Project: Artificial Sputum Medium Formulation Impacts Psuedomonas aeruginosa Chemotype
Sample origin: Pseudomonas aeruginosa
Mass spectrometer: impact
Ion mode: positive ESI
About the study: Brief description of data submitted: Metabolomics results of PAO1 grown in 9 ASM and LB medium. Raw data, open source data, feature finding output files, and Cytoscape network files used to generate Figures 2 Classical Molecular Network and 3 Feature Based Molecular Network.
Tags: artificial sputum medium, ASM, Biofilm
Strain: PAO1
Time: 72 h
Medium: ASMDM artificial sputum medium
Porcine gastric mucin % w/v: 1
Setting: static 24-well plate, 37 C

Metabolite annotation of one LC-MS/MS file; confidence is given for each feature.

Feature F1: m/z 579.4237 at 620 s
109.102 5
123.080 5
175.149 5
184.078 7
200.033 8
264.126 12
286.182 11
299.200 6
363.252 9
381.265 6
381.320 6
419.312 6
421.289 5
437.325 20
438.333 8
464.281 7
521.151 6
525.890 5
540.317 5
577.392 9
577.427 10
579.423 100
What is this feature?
Unknown.

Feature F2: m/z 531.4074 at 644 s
71.085 7 C5H11+
73.028 11 C3H5O2+
85.101 8 C6H13+
105.000 100 C3H5O2S+
123.010 9 C3H7O3S+
345.209 16 C18H33O4S+ (loss of C12H26O)
531.408 5 C30H59O5S+ (precursor)
Best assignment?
Likely formula C30H58O5S ([M+H]+, ion C30H59O5S+). Likely class: Carboxylic acids and derivatives.
Ranked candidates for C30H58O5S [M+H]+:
  Didodecyl 3,3'-sulphinylbispropionate, CCCCCCCCCCCCOC(=O)CC[S+]([O-])CCC(=O)OCCCCCCCCCCCC: 0.44
  CCCCCCCCCCCCOC(=O)CCSCCC(=O)OCCCCCCC(O)CCCCC: 0.04
  CCCCCCCCCCCCOC(=O)CCSCC(O)C(=O)OCCCCCCCCCCCC: 0.03
  CCCCCCCCCCCCOC(=O)CCSCCC(=O)OCCCCCCCCCCCCO (in silico): 0.03
  none of these: 0.46

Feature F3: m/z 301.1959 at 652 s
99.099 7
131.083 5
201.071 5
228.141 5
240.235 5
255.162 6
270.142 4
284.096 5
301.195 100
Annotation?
Unknown.

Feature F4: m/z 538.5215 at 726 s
252.270 14
264.268 100 C18H34N+
265.273 21
282.280 20 C18H36NO+
283.285 6
520.509 6
Identity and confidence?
[M+H]+ of Cer 18:1;O2/16:0, C34H67NO3; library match, given at the level the spectrum supports. Double-bond positions are not determined. Belongs to ceramide.

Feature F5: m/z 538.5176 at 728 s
252.269 13 C17H34N+
264.267 100 C18H34N+
265.271 20
282.279 22 C18H36NO+
520.503 4 C34H66NO2+ (loss of H2O)
What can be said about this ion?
Head-group and chain ions give ceramide: Cer 18:1;O2/16:0, C34H67NO3, [M+H]+. Double-bond positions are not determined.

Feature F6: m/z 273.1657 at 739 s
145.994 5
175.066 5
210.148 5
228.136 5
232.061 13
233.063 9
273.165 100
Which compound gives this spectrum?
No annotation.

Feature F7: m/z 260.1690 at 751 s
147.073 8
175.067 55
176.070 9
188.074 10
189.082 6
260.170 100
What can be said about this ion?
Not annotated.

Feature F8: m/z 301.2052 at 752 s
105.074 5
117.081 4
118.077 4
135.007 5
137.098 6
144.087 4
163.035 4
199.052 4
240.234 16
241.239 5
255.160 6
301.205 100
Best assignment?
Not annotated.

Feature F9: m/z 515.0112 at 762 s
104.993 53
186.996 100 C3H2F3N2O4+
188.000 4
269.001 48
What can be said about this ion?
Best formula C13H18BrF3N2O11 as [M+H]+; not identified further.

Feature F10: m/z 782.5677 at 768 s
86.096 8 C5H12N+
146.982 100 C2H5NaO4P+
184.073 60
577.518 21
578.522 6
597.484 6
599.500 35
600.506 12
721.476 4
723.494 32 C39H73NaO8P+ (loss of C3H9N)
724.497 15
725.500 5
780.555 8
782.565 64 C42H82NNaO8P+ (precursor)
What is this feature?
Lipid PC 34:1 (C42H82NO8P, [M+Na]+); chains and positions are not fixed.

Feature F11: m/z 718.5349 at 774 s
95.085 5 C7H11+
123.116 4 C9H15+
184.073 11 C5H15NO4P+
239.238 5
247.241 5 C18H31+
265.250 6 C18H33O+
577.517 100 C37H69O4+ (loss of C2H8NO4P)
578.520 41
579.521 9
Best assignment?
Ion formula C39H77NO8P+; adduct and structure open. Likely class: Glycerophospholipids.

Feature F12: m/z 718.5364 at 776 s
184.073 17 C5H15NO4P+
239.236 6 C16H31O+
265.252 7 C18H33O+
308.296 5
577.518 100 C37H69O4+ (loss of C2H8NO4P)
578.521 52 C33H73NO4P+ (loss of C6H4O4)
579.523 14
Identity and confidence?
Ion formula C39H77NO8P+; adduct and structure open. Likely class: Glycerophospholipids.

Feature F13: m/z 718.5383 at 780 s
95.085 5 C7H11+
184.074 13
265.252 8 C18H33O+
577.518 100 C37H69O4+ (loss of C2H8NO4P)
578.522 51 C33H73NO4P+ (loss of C6H4O4)
579.525 13
Identity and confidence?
Ion formula C39H77NO8P+; adduct and structure open. Likely class: Glycerophospholipids.

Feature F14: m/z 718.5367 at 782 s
184.073 14 C5H15NO4P+
239.237 5 C16H31O+
308.295 9 C20H38NO+
577.518 100 C37H69O4+ (loss of C2H8NO4P)
578.522 51 C33H73NO4P+ (loss of C6H4O4)
579.528 8
Which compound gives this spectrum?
Ion formula C39H77NO8P+; adduct and structure open. Likely class: Glycerophospholipids.

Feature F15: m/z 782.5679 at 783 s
146.981 19 C2H5NaO4P+
184.073 100
577.522 4
599.501 7
723.495 6 C39H73NaO8P+ (loss of C3H9N)
782.566 13 C42H82NNaO8P+ (precursor)
Annotation?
Ion formula C42H82NNaO8P+; adduct and structure open. Likely class: Glycerophospholipids.

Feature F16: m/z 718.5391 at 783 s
184.073 11 C5H15NO4P+
313.277 5
577.520 100 C37H69O4+ (loss of C2H8NO4P)
578.521 37
579.527 10
Identity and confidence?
Ion formula C39H77NO8P+; adduct and structure open. Likely class: Glycerophospholipids.

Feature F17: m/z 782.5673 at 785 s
146.982 25 C2H5NaO4P+
184.073 100
577.519 5 C37H69O4+
599.500 7
600.503 4 C33H72NNaO4P+ (loss of C9H10O4)
723.494 9 C39H73NaO8P+ (loss of C3H9N)
724.496 5
782.567 18 C42H82NNaO8P+ (precursor)
Identity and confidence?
Ion formula C42H82NNaO8P+; adduct and structure open. Likely class: Glycerophospholipids.
